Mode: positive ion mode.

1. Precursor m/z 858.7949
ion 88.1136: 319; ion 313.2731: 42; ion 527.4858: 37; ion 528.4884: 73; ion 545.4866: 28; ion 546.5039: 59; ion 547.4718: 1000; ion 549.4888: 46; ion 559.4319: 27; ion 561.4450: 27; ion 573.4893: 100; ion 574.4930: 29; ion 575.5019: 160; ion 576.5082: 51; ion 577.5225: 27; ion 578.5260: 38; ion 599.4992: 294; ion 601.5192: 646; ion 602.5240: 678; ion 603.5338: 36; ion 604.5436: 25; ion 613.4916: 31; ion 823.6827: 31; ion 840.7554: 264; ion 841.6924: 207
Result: Not annotated. Eluted at 561 s.

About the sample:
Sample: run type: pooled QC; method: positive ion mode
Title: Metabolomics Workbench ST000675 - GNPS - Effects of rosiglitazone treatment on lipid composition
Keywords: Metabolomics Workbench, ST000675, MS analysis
